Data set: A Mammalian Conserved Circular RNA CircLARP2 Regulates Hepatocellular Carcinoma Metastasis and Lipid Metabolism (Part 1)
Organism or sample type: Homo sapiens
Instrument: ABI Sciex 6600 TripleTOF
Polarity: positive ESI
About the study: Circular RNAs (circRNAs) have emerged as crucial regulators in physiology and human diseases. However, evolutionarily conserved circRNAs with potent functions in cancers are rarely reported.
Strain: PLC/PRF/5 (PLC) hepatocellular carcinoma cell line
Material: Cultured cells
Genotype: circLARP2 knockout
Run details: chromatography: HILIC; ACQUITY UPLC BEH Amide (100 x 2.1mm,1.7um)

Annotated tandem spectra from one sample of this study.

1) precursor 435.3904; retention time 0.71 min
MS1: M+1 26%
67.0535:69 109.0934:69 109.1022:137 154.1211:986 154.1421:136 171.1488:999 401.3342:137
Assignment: The ion is C27H51N2O2+.
Annotated peaks: 67.0535 C5H7+; 109.1022 C8H13+; 154.1211 C9H16NO+; 171.1488 C9H19N2O+

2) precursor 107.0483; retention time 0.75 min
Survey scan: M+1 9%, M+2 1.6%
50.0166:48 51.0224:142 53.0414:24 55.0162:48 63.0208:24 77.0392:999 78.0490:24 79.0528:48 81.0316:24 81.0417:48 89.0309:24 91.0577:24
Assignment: The ion is C7H7O+. May be an in-source fragment.
Annotated peaks: 51.0224 C4H3+ loss of C3H4O; 55.0162 C3H3O+ loss of C4H4; 77.0392 C6H5+ loss of CH2O; 79.0528 C6H7+ loss of CO

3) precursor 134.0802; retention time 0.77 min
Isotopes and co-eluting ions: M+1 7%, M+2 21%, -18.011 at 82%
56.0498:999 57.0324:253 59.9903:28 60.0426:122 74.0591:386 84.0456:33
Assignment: Likely formula C5H11NO3 ([M+H]+, ion C5H12NO3+). Class: Carboxylic acids and derivatives.
Candidates for C5H11NO3 [M+H]+, with the chance of each: methyl (2S,3S)-2-amino-3-hydroxybutanoate, COC(=O)C(N)C(C)O (0.19); N-(1,1-dihydroxypropan-2-yl)acetamide, CC(=O)NC(C)C(O)O (0.15); none of these (0.66)
Annotated peaks: 56.0498 C3H6N+ loss of C2H6O3; 57.0324 C3H5O+ loss of C2H7NO2; 74.0591 C3H8NO+ loss of C2H4O2

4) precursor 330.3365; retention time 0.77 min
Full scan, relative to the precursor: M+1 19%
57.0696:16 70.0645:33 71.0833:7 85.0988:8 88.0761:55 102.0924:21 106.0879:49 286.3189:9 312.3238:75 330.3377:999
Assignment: The ion is C20H44NO2+.
Annotated peaks: 57.0696 C4H9+; 312.3238 C20H42NO+ loss of H2O; 330.3377 precursor

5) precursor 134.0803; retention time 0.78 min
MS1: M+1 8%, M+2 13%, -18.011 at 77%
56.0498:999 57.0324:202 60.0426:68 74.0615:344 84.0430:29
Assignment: Likely formula C5H11NO3 ([M+H]+, ion C5H12NO3+).
Candidates for C5H11NO3 [M+H]+, with the chance of each: methyl (2S,3S)-2-amino-3-hydroxybutanoate, COC(=O)C(N)C(C)O (0.19); N-(1,1-dihydroxypropan-2-yl)acetamide, CC(=O)NC(C)C(O)O (0.15); none of these (0.66)
Annotated peaks: 56.0498 C3H6N+ loss of C2H6O3; 57.0324 C3H5O+ loss of C2H7NO2

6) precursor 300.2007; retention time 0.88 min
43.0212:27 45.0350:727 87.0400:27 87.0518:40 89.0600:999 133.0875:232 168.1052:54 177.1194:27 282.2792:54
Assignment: The ion is C12H30NO7+.
Annotated peaks: 89.0600 C4H9O2+

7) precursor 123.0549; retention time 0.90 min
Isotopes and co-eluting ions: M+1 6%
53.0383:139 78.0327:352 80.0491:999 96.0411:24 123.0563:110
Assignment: Putatively Nicotinamide (C6H6N2O, [M+H]+): NC(=O)c1cccnc1. (Pyridines and derivatives).
Annotated peaks: 53.0383 C4H5+ loss of C2H2N2O; 78.0327 C5H4N+ loss of CH3NO; 80.0491 C5H6N+ loss of HNCO; 123.0563 precursor

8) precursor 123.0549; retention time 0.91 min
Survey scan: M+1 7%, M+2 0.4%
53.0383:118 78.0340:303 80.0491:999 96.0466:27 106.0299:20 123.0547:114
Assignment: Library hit: Nicotinamide; C6H6N2O; [M+H]+; NC(=O)c1cccnc1. Compound class: Pyridines and derivatives.
Annotated peaks: 53.0383 C4H5+ loss of C2H2N2O; 78.0340 C5H4N+ loss of CH3NO; 80.0491 C5H6N+ loss of HNCO; 106.0299 C6H4NO+ loss of NH3; 123.0547 precursor

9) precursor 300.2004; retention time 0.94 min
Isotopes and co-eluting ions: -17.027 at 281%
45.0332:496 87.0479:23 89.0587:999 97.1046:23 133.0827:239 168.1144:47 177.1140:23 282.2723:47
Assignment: C12H26O7, seen as [M+NH4]+; assigned to Hexaethylene glycol, OCCOCCOCCOCCOCCOCCO.
Candidates for C12H26O7 [M+NH4]+, with the chance of each: Hexaethylene glycol, OCCOCCOCCOCCOCCOCCO (0.90); none of these (0.10)
Annotated peaks: 45.0332 C2H5O+; 89.0587 C4H9O2+ (*CCOCCO)

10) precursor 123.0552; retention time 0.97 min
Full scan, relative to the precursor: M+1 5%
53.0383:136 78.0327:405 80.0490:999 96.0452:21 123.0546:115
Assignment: C6H6N2O, seen as [M+H]+. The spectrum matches Nicotinamide, NC(=O)c1cccnc1 (MSI level 2). Isomers are not excluded. Belongs to Organoheterocyclic compounds / Pyridines and derivatives.
Annotated peaks: 53.0383 C4H5+ loss of C2H2N2O; 78.0327 C5H4N+ loss of CH3NO; 80.0490 C5H6N+ loss of HNCO; 96.0452 C5H6NO+ loss of HCN; 123.0546 precursor

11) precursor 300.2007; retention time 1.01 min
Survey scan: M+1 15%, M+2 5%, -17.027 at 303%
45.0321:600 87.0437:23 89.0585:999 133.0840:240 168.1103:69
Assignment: C12H26O7, seen as [M+NH4]+; assigned to Hexaethylene glycol, OCCOCCOCCOCCOCCOCCO.
Candidates for C12H26O7 [M+NH4]+, with the chance of each: Hexaethylene glycol, OCCOCCOCCOCCOCCOCCO (0.91); none of these (0.09)
Annotated peaks: 45.0321 C2H5O+; 89.0585 C4H9O2+ (*CCOCCO)

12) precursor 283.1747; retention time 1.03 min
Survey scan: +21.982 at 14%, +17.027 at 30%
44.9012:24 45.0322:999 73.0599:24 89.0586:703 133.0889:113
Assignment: C12H26O7, seen as [M+H]+; assigned to Hexaethylene glycol, OCCOCCOCCOCCOCCOCCO. Class: Organooxygen compounds.
Candidates for C12H26O7 [M+H]+, with the chance of each: Hexaethylene glycol, OCCOCCOCCOCCOCCOCCO (0.95); none of these (0.05)
Annotated peaks: 45.0322 C2H5O+; 89.0586 C4H9O2+ (*CCOCCO)

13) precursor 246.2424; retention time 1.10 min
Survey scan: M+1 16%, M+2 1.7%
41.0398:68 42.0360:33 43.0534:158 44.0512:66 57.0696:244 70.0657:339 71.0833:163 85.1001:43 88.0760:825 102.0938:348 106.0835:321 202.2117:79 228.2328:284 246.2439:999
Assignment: The ion is C14H32NO2+.
Annotated peaks: 41.0398 C3H5+; 43.0534 C3H7+; 57.0696 C4H9+ loss of C10H23NO2; 85.1001 C6H13+ loss of C8H19NO2; 228.2328 C14H30NO+ loss of H2O; 246.2439 precursor

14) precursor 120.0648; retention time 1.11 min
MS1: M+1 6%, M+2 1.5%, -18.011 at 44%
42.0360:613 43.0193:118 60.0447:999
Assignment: The ion is C4H10NO3+. This ion alone may not settle the call.
Annotated peaks: 60.0447 C2H6NO+ loss of C2H4O2

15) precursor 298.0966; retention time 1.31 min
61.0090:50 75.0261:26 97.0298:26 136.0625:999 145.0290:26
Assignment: C11H15N5O3S, seen as [M+H]+. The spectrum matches 5'-methylthioadenosine, CSCC1OC(n2cnc3c(N)ncnc32)C(O)C1O (MSI level 2). Isomers are not excluded.
Annotated peaks: 75.0261 C3H7S+; 136.0625 C5H6N5+ protonated adenine

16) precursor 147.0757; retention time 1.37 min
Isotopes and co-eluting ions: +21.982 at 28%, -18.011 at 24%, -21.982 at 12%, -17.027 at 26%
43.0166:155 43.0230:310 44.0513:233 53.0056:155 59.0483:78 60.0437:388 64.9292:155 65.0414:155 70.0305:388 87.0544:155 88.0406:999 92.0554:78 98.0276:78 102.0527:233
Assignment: Likely formula C5H10N2O3 ([M+H]+, ion C5H11N2O3+).
Annotated peaks: 43.0166 C2H3O+ loss of C3H8N2O2; 59.0483 C3H7O+ loss of C2H4N2O2; 60.0437 C2H6NO+ loss of C3H5NO2; 87.0544 C3H7N2O+ loss of C2H4O2; 88.0406 C3H6NO2+ loss of C2H5NO

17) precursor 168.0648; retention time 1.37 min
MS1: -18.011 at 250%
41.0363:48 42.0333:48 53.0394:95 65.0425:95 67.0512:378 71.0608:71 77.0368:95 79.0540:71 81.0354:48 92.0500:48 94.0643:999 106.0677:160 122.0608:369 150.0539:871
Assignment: Level 2: Pyridoxal | C8H9NO3 | [M+H]+ | Cc1ncc(CO)c(C=O)c1O. Class: Pyridines and derivatives.
Annotated peaks: 42.0333 C2H4N+ loss of C6H6O3; 53.0394 C4H5+ loss of C4H5NO3; 79.0540 C6H7+ loss of C2H3NO3; 92.0500 C6H6N+ loss of C2H4O3; 94.0643 C6H8N+ loss of C2H2O3; 122.0608 C7H8NO+ loss of CH2O2; 150.0539 C8H8NO2+ loss of H2O

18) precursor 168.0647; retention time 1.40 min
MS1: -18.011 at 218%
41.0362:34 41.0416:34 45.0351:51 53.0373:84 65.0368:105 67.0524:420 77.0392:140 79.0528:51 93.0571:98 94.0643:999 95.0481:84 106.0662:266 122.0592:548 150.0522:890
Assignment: Likely formula C8H9NO3 ([M+H]+, ion C8H10NO3+). Class: Pyridines and derivatives.
Candidates for C8H9NO3 [M+H]+, with the chance of each: Pyridoxal, Cc1ncc(CO)c(C=O)c1O (0.14); none of these (0.86)
Annotated peaks: 53.0373 C4H5+ loss of C4H5NO3; 77.0392 C6H5+ loss of C2H5NO3; 79.0528 C6H7+ loss of C2H3NO3; 94.0643 C6H8N+ loss of C2H2O3; 95.0481 C6H7O+ loss of C2H3NO2; 106.0662 C7H8N+ loss of CH2O3; 122.0592 C7H8NO+ loss of CH2O2

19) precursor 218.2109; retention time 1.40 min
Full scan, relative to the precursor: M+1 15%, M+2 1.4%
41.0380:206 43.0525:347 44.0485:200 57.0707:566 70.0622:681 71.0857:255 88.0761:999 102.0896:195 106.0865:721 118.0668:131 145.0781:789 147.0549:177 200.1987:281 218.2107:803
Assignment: Likely formula C12H27NO2 ([M+H]+, ion C12H28NO2+). Class: Organonitrogen compounds.
Candidates, with the chance of each: 2-[2-hydroxyethyl(octyl)amino]ethanol, CCCCCCCCN(CCO)CCO as [M+H]+ (0.48); Dodecanoic acid, CCCCCCCCCCCC(=O)O as [M+NH4]+ (0.07); none of these (0.45)
Annotated peaks: 41.0380 C3H5+ loss of C9H23NO2; 44.0485 C2H6N+ loss of C10H22O2; 57.0707 C4H9+ loss of C8H19NO2; 71.0857 C5H11+ loss of C7H17NO2; 88.0761 C4H10NO+ loss of C8H18O; 106.0865 C4H12NO2+ loss of C8H16; 200.1987 C12H26NO+ loss of H2O; 218.2107 precursor

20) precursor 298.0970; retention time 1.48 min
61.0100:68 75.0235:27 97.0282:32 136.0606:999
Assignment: Putatively 5'-methylthioadenosine (C11H15N5O3S, [M+H]+): CSCC1OC(n2cnc3c(N)ncnc32)C(O)C1O.
Annotated peaks: 61.0100 C2H5S+; 97.0282 C5H5O2+; 136.0606 C5H6N5+ protonated adenine
